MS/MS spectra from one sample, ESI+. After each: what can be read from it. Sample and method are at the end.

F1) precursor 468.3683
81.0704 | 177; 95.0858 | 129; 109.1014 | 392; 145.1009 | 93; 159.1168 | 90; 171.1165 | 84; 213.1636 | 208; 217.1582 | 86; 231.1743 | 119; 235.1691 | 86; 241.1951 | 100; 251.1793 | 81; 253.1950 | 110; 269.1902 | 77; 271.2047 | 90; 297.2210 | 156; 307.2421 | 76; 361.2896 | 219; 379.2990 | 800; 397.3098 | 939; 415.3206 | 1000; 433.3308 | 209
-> C27H50NO5+; most likely C27H46O5 as [M+NH4]+. No structure assigned. Class: Steroids and steroid derivatives. Confidence 0.95. Observed at 345 s.
Peak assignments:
- 81.0704 C6H9+
- 95.0858 C7H11+
- 109.1014 C8H13+
- 145.1009 C11H13+
- 159.1168 C12H15+
- 171.1165 C13H15+
- 213.1636 C16H21+
- 217.1582 C15H21O+
- 231.1743 C16H23O+
- 235.1691 C15H23O2+
- 241.1951 C18H25+
- 251.1793 C19H23+
- 253.1950 C19H25+
- 379.2990 C27H39O+ loss of H11NO4
- 397.3098 C27H41O2+ loss of H9NO3
- 415.3206 C27H43O3+ loss of 2 H2O + NH3
- 433.3308 C27H45O4+ loss of H2O + NH3

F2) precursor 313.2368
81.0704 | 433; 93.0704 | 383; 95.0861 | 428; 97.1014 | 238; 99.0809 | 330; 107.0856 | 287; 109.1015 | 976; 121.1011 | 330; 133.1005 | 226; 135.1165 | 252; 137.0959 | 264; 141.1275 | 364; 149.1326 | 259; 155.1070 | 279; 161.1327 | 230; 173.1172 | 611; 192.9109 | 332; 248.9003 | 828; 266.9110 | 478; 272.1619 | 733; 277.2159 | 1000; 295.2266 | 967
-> Ion formula C18H33O4+; adduct and structure open. Confidence 1.00. Observed at 347 s.
Peak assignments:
- 81.0704 C6H9+
- 93.0704 C7H9+
- 95.0861 C7H11+
- 97.1014 C7H13+
- 99.0809 C6H11O+
- 107.0856 C8H11+
- 109.1015 C8H13+
- 121.1011 C9H13+
- 133.1005 C10H13+
- 135.1165 C10H15+
- 137.0959 C9H13O+
- 141.1275 C9H17O+
- 149.1326 C11H17+
- 155.1070 C9H15O2+
- 161.1327 C12H17+
- 173.1172 C9H17O3+
- 277.2159 C18H29O2+ loss of 2 H2O
- 295.2266 C18H31O3+ loss of H2O

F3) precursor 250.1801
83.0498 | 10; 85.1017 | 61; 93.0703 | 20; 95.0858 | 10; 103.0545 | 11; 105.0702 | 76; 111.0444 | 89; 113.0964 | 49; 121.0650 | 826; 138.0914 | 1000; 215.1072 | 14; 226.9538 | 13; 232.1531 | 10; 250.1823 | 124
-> Ion formula C15H24NO2+; adduct and structure open. Confidence 1.00. Observed at 348 s.
Peak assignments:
- 85.1017 C6H13+
- 105.0702 C8H9+
- 111.0444 C6H7O2+
- 113.0964 C7H13O+
- 121.0650 C8H9O+
- 138.0914 C8H12NO+
- 250.1823 C15H24NO2+ precursor

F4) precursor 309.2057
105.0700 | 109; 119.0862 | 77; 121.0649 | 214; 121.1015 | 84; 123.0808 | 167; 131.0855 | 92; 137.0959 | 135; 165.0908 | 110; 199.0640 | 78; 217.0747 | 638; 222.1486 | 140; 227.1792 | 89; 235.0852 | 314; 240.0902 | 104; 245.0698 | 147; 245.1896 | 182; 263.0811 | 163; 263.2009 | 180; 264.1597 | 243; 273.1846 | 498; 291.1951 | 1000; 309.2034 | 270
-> Ion formula C18H29O4+; adduct and structure open. Confidence 1.00. Observed at 349 s.
Peak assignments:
- 105.0700 C8H9+
- 119.0862 C9H11+
- 121.0649 C8H9O+
- 121.1015 C9H13+
- 123.0808 C8H11O+
- 131.0855 C10H11+
- 137.0959 C9H13O+
- 165.0908 C10H13O2+
- 227.1792 C17H23+ loss of CH6O4
- 245.1896 C17H25O+ loss of CH2O2 + H2O
- 263.2009 C17H27O2+ loss of CH2O2
- 273.1846 C18H25O2+ loss of 2 H2O
- 291.1951 C18H27O3+ loss of H2O
- 309.2034 C18H29O4+ precursor

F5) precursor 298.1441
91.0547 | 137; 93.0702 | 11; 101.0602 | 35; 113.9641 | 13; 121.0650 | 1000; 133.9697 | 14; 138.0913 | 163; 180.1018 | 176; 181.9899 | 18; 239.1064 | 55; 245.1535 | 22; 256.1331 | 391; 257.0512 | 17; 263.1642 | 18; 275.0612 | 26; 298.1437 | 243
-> Ion formula C18H20NO3+; adduct and structure open. Confidence 0.99. Observed at 350 s.
Peak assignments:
- 91.0547 C7H7+
- 121.0650 C8H9O+
- 138.0913 C8H12NO+
- 180.1018 C10H14NO2+
- 239.1064 C16H15O2+ loss of C2H5NO
- 256.1331 C16H18NO2+ loss of C2H2O
- 298.1437 C18H20NO3+ precursor

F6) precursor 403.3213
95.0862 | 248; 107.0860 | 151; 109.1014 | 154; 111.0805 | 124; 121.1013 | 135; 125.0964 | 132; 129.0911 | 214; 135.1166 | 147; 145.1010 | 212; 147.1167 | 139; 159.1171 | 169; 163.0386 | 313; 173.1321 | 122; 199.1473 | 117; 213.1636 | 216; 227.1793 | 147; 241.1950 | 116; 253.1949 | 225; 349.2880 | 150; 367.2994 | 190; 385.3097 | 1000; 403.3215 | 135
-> Level 3: related to the [M+H-2H2O]+ ion of Muricholic acid, CC(CCC(=O)O)C1CCC2C3C(O)C(O)C4CC(O)CCC4(C)C3CCC12C, with +C2H6 (+30.0470 Da). (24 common, 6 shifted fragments) Ion formula C26H43O3+. The scaffold is a hypothesis. Observed at 350 s.
Peak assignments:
- 95.0862 C7H11+
- 107.0860 C8H11+
- 109.1014 C8H13+
- 121.1013 C9H13+
- 129.0911 C7H13O2+
- 135.1166 C10H15+
- 145.1010 C11H13+
- 147.1167 C11H15+
- 159.1171 C12H15+
- 173.1321 C13H17+
- 199.1473 C15H19+
- 213.1636 C16H21+
- 227.1793 C17H23+
- 241.1950 C18H25+
- 349.2880 C26H37+ loss of 3 H2O
- 367.2994 C26H39O+ loss of 2 H2O
- 385.3097 C26H41O2+ loss of H2O
- 403.3215 C26H43O3+ precursor

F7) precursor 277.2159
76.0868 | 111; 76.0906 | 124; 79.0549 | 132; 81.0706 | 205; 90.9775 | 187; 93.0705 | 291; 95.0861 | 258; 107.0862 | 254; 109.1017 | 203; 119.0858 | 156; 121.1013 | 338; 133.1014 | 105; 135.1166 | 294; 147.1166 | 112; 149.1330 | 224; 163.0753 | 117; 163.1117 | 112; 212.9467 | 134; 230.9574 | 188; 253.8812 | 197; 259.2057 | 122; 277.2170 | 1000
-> Ion formula C18H29O2+; adduct and structure open. Confidence 1.00. Observed at 351 s.
Peak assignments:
- 79.0549 C6H7+
- 81.0706 C6H9+
- 93.0705 C7H9+
- 95.0861 C7H11+
- 107.0862 C8H11+
- 109.1017 C8H13+
- 119.0858 C9H11+
- 121.1013 C9H13+
- 133.1014 C10H13+
- 135.1166 C10H15+
- 147.1166 C11H15+
- 149.1330 C11H17+
- 163.0753 C10H11O2+
- 163.1117 C11H15O+
- 259.2057 C18H27O+ loss of H2O
- 277.2170 C18H29O2+ precursor

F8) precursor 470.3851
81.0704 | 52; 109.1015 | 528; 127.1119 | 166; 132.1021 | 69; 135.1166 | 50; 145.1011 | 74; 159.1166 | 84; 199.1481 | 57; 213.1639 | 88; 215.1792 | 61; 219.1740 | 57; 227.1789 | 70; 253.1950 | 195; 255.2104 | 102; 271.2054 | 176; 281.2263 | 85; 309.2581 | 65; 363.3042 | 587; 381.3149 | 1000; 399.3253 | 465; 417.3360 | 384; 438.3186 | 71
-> C27H52NO5+; most likely C27H48O5 as [M+NH4]+. No structure assigned. Class: Steroids and steroid derivatives. Confidence 0.96. Observed at 356 s.
Peak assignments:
- 81.0704 C6H9+
- 109.1015 C8H13+
- 127.1119 C8H15O+
- 135.1166 C10H15+
- 145.1011 C11H13+
- 159.1166 C12H15+
- 199.1481 C15H19+
- 213.1639 C16H21+
- 215.1792 C16H23+
- 219.1740 C15H23O+
- 227.1789 C17H23+
- 253.1950 C19H25+
- 255.2104 C19H27+
- 381.3149 C27H41O+ loss of H11NO4
- 399.3253 C27H43O2+ loss of H9NO3
- 417.3360 C27H45O3+ loss of 2 H2O + NH3
Candidates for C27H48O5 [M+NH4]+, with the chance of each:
- 14% 5beta-Bufol, CC(CCCC(C)(O)CO)C1CCC2C3C(O)CC4CC(O)CCC4(C)C3CC(O)C12C
- 8% 5b-Cholestane-3a,7a,12a,24,25-pentol, CC(CCC(O)C(C)(C)O)C1CCC2C3C(O)CC4CC(O)CCC4(C)C3CC(O)C12C
- 5% 5b-Cholestane-3a,7a,12a,23R,25-pentol, CC(CC(O)CC(C)(C)O)C1CCC2C3C(O)CC4CC(O)CCC4(C)C3CC(O)C12C
- 4% 5beta-cholestane-3alpha,7alpha,12alpha,24,26-pentol, CC(CO)C(O)CCC(C)C1CCC2C3C(O)CC4CC(O)CCC4(C)C3CC(O)C12C
- 69% other

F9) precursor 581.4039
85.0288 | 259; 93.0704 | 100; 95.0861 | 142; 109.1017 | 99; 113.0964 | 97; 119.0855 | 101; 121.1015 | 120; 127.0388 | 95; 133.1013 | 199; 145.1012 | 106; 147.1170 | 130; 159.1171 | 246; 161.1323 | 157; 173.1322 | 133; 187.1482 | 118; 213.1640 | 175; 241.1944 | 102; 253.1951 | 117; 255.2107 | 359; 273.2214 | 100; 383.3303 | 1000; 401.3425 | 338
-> Ion formula C33H57O8+; adduct and structure open. Class: Steroids and steroid derivatives. Confidence 0.96. Observed at 358 s.
Peak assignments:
- 85.0288 C4H5O2+
- 93.0704 C7H9+
- 95.0861 C7H11+
- 109.1017 C8H13+
- 113.0964 C7H13O+
- 119.0855 C9H11+
- 121.1015 C9H13+
- 127.0388 C6H7O3+
- 133.1013 C10H13+
- 145.1012 C11H13+
- 147.1170 C11H15+
- 159.1171 C12H15+
- 161.1323 C12H17+
- 173.1322 C13H17+
- 187.1482 C14H19+
- 213.1640 C16H21+
- 241.1944 C18H25+
- 253.1951 C19H25+
- 255.2107 C19H27+
- 273.2214 C19H29O+
- 383.3303 C27H43O+
- 401.3425 C27H45O2+

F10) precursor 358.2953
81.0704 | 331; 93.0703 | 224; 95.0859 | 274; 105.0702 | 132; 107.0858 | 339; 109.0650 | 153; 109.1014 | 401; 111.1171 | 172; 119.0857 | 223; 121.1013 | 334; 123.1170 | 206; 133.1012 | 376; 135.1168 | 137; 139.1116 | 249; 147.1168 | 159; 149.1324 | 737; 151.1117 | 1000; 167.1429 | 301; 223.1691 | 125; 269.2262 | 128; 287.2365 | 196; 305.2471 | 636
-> Ion formula C20H40NO4+; adduct and structure open. Confidence 0.96. Observed at 361 s.
Peak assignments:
- 81.0704 C6H9+
- 93.0703 C7H9+
- 95.0859 C7H11+
- 105.0702 C8H9+
- 107.0858 C8H11+
- 109.0650 C7H9O+
- 109.1014 C8H13+
- 111.1171 C8H15+
- 119.0857 C9H11+
- 121.1013 C9H13+
- 123.1170 C9H15+
- 133.1012 C10H13+
- 135.1168 C10H15+
- 139.1116 C9H15O+
- 147.1168 C11H15+
- 149.1324 C11H17+
- 151.1117 C10H15O+
- 167.1429 C11H19O+
- 269.2262 C20H29+ loss of H11NO4
- 287.2365 C20H31O+ loss of H9NO3
- 305.2471 C20H33O2+ loss of 2 H2O + NH3

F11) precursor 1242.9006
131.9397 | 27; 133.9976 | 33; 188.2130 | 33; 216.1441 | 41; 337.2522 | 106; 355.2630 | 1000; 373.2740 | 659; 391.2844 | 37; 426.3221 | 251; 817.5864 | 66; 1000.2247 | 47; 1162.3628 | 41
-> Unknown. Observed at 362 s.

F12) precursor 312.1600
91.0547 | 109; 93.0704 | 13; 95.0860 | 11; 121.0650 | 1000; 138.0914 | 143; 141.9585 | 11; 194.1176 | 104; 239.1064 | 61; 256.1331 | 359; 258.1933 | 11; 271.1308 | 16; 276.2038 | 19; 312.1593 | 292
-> Ion formula C19H22NO3+; adduct and structure open. Confidence 0.99. Observed at 366 s.
Peak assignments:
- 91.0547 C7H7+
- 121.0650 C8H9O+
- 138.0914 C8H12NO+
- 194.1176 C11H16NO2+
- 239.1064 C16H15O2+ loss of C3H7NO
- 256.1331 C16H18NO2+ loss of C3H4O
- 312.1593 C19H22NO3+ precursor

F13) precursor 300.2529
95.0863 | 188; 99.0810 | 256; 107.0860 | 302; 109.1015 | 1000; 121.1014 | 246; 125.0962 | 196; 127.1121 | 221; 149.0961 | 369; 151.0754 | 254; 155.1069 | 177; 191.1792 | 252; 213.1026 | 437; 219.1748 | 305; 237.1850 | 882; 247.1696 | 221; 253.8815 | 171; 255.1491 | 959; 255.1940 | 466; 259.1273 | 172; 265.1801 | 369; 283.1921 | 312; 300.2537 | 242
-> Ion formula C17H34NO3+; adduct and structure open. Confidence 0.98. Observed at 372 s.
Peak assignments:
- 95.0863 C7H11+
- 99.0810 C6H11O+
- 107.0860 C8H11+
- 109.1015 C8H13+
- 121.1014 C9H13+
- 125.0962 C8H13O+
- 127.1121 C8H15O+
- 149.0961 C10H13O+
- 151.0754 C9H11O2+
- 155.1069 C9H15O2+
- 191.1792 C14H23+
- 219.1748 C15H23O+ loss of C2H11NO2
- 237.1850 C15H25O2+ loss of C2H9NO
- 300.2537 C17H34NO3+ precursor

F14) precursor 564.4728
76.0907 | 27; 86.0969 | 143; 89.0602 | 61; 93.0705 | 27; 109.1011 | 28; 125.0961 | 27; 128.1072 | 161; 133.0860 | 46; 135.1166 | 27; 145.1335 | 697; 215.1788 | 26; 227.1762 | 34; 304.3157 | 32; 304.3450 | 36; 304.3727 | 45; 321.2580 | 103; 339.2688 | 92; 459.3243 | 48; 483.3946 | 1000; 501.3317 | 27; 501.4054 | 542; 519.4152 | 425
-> C33H62N3O4+; most likely C33H58N2O4 as [M+NH4]+. No structure assigned. Confidence 0.91. Observed at 374 s.
Peak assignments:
- 86.0969 C5H12N+
- 128.1072 C7H14NO+
- 145.1335 C7H17N2O+
- 483.3946 C31H51N2O2+ loss of C2H11NO2
- 501.4054 C31H53N2O3+ loss of C2H9NO
- 519.4152 C31H55N2O4+ loss of C2H7N
Candidates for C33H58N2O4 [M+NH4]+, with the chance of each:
- 15% CCCC(=O)NCCCCCNC(=O)CCC(C)C1CCC2C3CCC4CC(O)CCC4(C)C3CC(O)C12C (in silico)
- 85% other

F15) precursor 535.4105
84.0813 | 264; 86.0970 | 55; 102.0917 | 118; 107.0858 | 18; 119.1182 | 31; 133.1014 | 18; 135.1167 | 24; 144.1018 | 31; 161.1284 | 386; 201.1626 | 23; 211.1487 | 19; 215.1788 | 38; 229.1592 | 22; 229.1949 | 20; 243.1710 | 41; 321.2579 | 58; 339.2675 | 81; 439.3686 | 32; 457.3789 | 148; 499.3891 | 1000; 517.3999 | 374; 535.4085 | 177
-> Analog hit: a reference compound | CC(CCC(=O)OCC(C)(C)N)C1CCC2C3CCC4CC(O)CCC4(C)C3CC(O)C12C | [M+H]+ | delta +71.0371 | +C3H5NO. 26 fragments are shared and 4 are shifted. Likely C31H54N2O5, observed as [M+H]+. Treat the relationship as a lead only. Observed at 375 s.
Peak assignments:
- 107.0858 C8H11+
- 133.1014 C10H13+
- 135.1167 C10H15+
- 161.1284 C7H17N2O2+
- 211.1487 C16H19+
- 215.1788 C16H23+
- 229.1592 C16H21O+
- 229.1949 C17H25+
- 243.1710 C12H23N2O3+
- 499.3891 C31H51N2O3+ loss of 2 H2O
- 517.3999 C31H53N2O4+ loss of H2O
- 535.4085 C31H55N2O5+ precursor

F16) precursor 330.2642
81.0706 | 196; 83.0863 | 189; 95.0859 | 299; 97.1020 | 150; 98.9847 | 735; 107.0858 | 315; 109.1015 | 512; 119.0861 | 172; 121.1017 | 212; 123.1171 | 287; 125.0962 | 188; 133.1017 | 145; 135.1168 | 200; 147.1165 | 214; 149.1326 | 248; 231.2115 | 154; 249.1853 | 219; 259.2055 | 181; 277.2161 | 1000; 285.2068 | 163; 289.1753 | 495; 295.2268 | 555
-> C18H36NO4+; most likely C18H32O4 as [M+NH4]+. No structure assigned. Confidence 0.94. Observed at 378 s.
Peak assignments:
- 81.0706 C6H9+
- 83.0863 C6H11+
- 95.0859 C7H11+
- 97.1020 C7H13+
- 107.0858 C8H11+
- 109.1015 C8H13+
- 119.0861 C9H11+
- 121.1017 C9H13+
- 123.1171 C9H15+
- 125.0962 C8H13O+
- 133.1017 C10H13+
- 135.1168 C10H15+
- 147.1165 C11H15+
- 149.1326 C11H17+
- 231.2115 C17H27+ loss of CH9NO4
- 249.1853 C16H25O2+ loss of C2H11NO2
- 259.2055 C18H27O+ loss of H9NO3
- 277.2161 C18H29O2+ loss of 2 H2O + NH3
- 285.2068 C16H29O4+ loss of C2H7N
- 295.2268 C18H31O3+ loss of H2O + NH3

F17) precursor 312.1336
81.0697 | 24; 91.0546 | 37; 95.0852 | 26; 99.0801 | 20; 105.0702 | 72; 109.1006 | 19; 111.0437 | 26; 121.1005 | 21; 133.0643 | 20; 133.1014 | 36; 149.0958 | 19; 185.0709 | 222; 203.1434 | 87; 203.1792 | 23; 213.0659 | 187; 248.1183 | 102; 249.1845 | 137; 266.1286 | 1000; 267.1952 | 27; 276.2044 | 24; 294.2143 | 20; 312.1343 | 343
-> C17H18N3O3+; most likely C17H17N3O3 as [M+H]+. No structure assigned. Confidence 0.95. Observed at 379 s.
Peak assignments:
- 105.0702 C8H9+
- 185.0709 C11H9N2O+
- 213.0659 C12H9N2O2+ loss of C5H9NO
- 248.1183 C16H14N3+ loss of CH2O2 + H2O
- 266.1286 C16H16N3O+ loss of CH2O2
- 312.1343 C17H18N3O3+ precursor
Candidates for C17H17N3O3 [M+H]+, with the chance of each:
- 31% CC(C)C(NC(=O)c1cc2c(cn1)[nH]c1ccccc12)C(=O)O
- 9% CC(C)C(NC(=O)c1nccc2c1[nH]c1ccccc12)C(=O)O (in silico)
- 60% other

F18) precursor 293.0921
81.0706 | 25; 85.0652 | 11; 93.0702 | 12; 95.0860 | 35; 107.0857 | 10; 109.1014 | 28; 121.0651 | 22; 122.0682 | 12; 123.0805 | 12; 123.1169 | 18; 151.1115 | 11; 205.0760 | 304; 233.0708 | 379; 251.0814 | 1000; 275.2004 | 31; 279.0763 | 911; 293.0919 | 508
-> C17H13N2O3+; most likely C17H12N2O3 as [M+H]+. No structure assigned. Confidence 0.99. Observed at 379 s.
Peak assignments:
- 205.0760 C14H9N2+ loss of C3H4O3
- 233.0708 C15H9N2O+ loss of C2H4O2
- 251.0814 C15H11N2O2+ loss of C2H2O
- 279.0763 C16H11N2O3+ loss of CH2
- 293.0919 C17H13N2O3+ precursor
Candidates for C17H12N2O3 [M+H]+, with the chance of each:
- 38% methyl 1-(furan-3-yl)-9H-pyrido[3,4-b]indole-3-carboxylate, COC(=O)c1cc2c([nH]c3ccccc32)c(-c2ccoc2)n1
- 21% methyl 1-(furan-2-yl)-9H-pyrido[3,4-b]indole-3-carboxylate, COC(=O)c1cc2c([nH]c3ccccc32)c(-c2ccco2)n1
- 41% other

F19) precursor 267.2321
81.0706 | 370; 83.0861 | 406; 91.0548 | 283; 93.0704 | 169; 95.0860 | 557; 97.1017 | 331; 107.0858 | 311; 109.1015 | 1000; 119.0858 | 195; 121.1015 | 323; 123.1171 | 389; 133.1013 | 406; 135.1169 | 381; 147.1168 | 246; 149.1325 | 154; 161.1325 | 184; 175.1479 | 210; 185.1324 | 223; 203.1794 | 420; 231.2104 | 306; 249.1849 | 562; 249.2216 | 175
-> Ion formula C17H31O2+; adduct and structure open. Confidence 1.00. Observed at 380 s.
Peak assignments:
- 81.0706 C6H9+
- 83.0861 C6H11+
- 91.0548 C7H7+
- 93.0704 C7H9+
- 95.0860 C7H11+
- 97.1017 C7H13+
- 107.0858 C8H11+
- 109.1015 C8H13+
- 119.0858 C9H11+
- 121.1015 C9H13+
- 123.1171 C9H15+
- 133.1013 C10H13+
- 135.1169 C10H15+
- 149.1325 C11H17+
- 203.1794 C15H23+ loss of C2H8O2
- 231.2104 C17H27+ loss of 2 H2O
- 249.2216 C17H29O+ loss of H2O

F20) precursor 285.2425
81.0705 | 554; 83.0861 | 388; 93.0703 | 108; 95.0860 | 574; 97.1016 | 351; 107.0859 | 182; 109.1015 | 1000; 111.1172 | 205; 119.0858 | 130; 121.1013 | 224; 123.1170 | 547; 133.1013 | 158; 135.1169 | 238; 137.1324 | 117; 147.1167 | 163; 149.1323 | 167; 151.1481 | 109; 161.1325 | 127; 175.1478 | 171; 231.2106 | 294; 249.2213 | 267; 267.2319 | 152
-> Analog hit: 16-hydroxypalmitic acid | O=C(O)CCCCCCCCCCCCCCCO | [M+H]+ | delta +12.0000 | +C. (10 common, 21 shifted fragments) Formula C17H32O3, [M+H]+. The link is tentative. Observed at 381 s.
Peak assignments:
- 81.0705 C6H9+
- 83.0861 C6H11+
- 93.0703 C7H9+
- 95.0860 C7H11+
- 97.1016 C7H13+
- 107.0859 C8H11+
- 109.1015 C8H13+
- 111.1172 C8H15+
- 119.0858 C9H11+
- 121.1013 C9H13+
- 123.1170 C9H15+
- 133.1013 C10H13+
- 135.1169 C10H15+
- 137.1324 C10H17+
- 147.1167 C11H15+
- 149.1323 C11H17+
- 231.2106 C17H27+ loss of 3 H2O
- 249.2213 C17H29O+ loss of 2 H2O
- 267.2319 C17H31O2+ loss of H2O

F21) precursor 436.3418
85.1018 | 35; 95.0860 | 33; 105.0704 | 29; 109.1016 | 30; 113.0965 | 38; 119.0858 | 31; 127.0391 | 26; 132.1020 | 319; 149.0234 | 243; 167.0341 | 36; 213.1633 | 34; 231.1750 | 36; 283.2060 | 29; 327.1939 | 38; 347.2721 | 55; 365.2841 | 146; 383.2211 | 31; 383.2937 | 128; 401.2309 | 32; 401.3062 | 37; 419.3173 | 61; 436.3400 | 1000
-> Ion formula C26H46NO4+; adduct and structure open. Confidence 0.99. Observed at 383 s.
Peak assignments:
- 85.1018 C6H13+
- 95.0860 C7H11+
- 105.0704 C8H9+
- 109.1016 C8H13+
- 113.0965 C7H13O+
- 119.0858 C9H11+
- 127.0391 C6H7O3+
- 149.0234 C8H5O3+
- 167.0341 C8H7O4+
- 213.1633 C16H21+
- 231.1750 C16H23O+
- 347.2721 C26H35+ loss of H11NO4
- 365.2841 C26H37O+ loss of H9NO3
- 383.2937 C26H39O2+ loss of 2 H2O + NH3
- 401.3062 C26H41O3+ loss of H2O + NH3
- 419.3173 C26H43O4+ loss of NH3
- 436.3400 C26H46NO4+ precursor

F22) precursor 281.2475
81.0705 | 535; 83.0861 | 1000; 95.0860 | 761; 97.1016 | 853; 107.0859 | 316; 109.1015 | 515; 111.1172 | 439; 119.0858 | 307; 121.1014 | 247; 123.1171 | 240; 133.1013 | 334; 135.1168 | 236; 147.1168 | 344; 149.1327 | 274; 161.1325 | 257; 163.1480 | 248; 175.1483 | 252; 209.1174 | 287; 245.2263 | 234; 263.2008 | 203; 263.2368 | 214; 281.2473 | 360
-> Ion formula C18H33O2+; adduct and structure open. Confidence 1.00. Observed at 386 s.
Peak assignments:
- 81.0705 C6H9+
- 83.0861 C6H11+
- 95.0860 C7H11+
- 97.1016 C7H13+
- 107.0859 C8H11+
- 109.1015 C8H13+
- 111.1172 C8H15+
- 119.0858 C9H11+
- 121.1014 C9H13+
- 123.1171 C9H15+
- 133.1013 C10H13+
- 135.1168 C10H15+
- 147.1168 C11H15+
- 149.1327 C11H17+
- 163.1480 C12H19+
- 245.2263 C18H29+ loss of 2 H2O
- 263.2368 C18H31O+ loss of H2O
- 281.2473 C18H33O2+ precursor

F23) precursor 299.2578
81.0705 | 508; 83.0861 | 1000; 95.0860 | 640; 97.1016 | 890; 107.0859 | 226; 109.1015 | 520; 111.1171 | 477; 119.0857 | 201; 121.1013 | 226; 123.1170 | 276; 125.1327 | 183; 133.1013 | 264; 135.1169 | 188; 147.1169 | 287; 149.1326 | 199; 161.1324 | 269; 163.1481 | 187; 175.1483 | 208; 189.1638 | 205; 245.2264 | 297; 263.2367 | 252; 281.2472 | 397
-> Ion formula C18H35O3+; adduct and structure open. Confidence 1.00. Observed at 386 s.
Peak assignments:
- 81.0705 C6H9+
- 83.0861 C6H11+
- 95.0860 C7H11+
- 97.1016 C7H13+
- 107.0859 C8H11+
- 109.1015 C8H13+
- 111.1171 C8H15+
- 119.0857 C9H11+
- 121.1013 C9H13+
- 123.1170 C9H15+
- 125.1327 C9H17+
- 133.1013 C10H13+
- 135.1169 C10H15+
- 147.1169 C11H15+
- 149.1326 C11H17+
- 161.1324 C12H17+
- 163.1481 C12H19+
- 245.2264 C18H29+ loss of 3 H2O
- 263.2367 C18H31O+ loss of 2 H2O
- 281.2472 C18H33O2+ loss of H2O

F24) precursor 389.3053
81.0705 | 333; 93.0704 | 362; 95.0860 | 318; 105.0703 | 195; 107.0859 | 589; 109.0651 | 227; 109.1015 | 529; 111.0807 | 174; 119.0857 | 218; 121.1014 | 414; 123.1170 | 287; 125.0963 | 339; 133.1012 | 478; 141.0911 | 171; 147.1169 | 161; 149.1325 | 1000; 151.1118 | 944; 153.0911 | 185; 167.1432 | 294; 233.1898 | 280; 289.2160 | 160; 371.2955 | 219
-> Ion formula C25H41O3+; adduct and structure open. Confidence 1.00. Observed at 387 s.
Peak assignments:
- 81.0705 C6H9+
- 93.0704 C7H9+
- 95.0860 C7H11+
- 105.0703 C8H9+
- 107.0859 C8H11+
- 109.0651 C7H9O+
- 109.1015 C8H13+
- 111.0807 C7H11O+
- 119.0857 C9H11+
- 121.1014 C9H13+
- 123.1170 C9H15+
- 125.0963 C8H13O+
- 133.1012 C10H13+
- 141.0911 C8H13O2+
- 147.1169 C11H15+
- 149.1325 C11H17+
- 151.1118 C10H15O+
- 153.0911 C9H13O2+
- 167.1432 C11H19O+
- 233.1898 C16H25O+
- 289.2160 C19H29O2+
- 371.2955 C25H39O2+ loss of H2O

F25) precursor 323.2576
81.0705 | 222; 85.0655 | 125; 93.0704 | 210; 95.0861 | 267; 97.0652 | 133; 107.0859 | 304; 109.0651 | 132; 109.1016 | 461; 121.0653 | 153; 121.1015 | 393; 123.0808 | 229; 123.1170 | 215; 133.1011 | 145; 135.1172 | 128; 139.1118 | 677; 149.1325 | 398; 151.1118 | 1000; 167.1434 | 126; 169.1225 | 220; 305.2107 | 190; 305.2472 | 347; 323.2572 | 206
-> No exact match. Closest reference: FA 18:1;O2 ([M+H-H2O]+ 297.2424), shifted by +26.0157 (+C2H2). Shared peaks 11, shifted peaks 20. That gives C20H35O3+. The scaffold is a hypothesis. Observed at 388 s.
Peak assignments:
- 81.0705 C6H9+
- 85.0655 C5H9O+
- 93.0704 C7H9+
- 95.0861 C7H11+
- 97.0652 C6H9O+
- 107.0859 C8H11+
- 109.0651 C7H9O+
- 109.1016 C8H13+
- 121.1015 C9H13+
- 123.0808 C8H11O+
- 123.1170 C9H15+
- 133.1011 C10H13+
- 135.1172 C10H15+
- 139.1118 C9H15O+
- 149.1325 C11H17+
- 151.1118 C10H15O+
- 305.2472 C20H33O2+ loss of H2O
- 323.2572 C20H35O3+ precursor

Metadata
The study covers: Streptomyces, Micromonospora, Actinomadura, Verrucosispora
Acquired on: Q Exactive
Time: 7 days
Method: Q Exactive, C18, positive mode
Extract: ethyl acetate
Medium: medium A1
Material: bacterial culture crude extract
Strain: PTE-029
Study: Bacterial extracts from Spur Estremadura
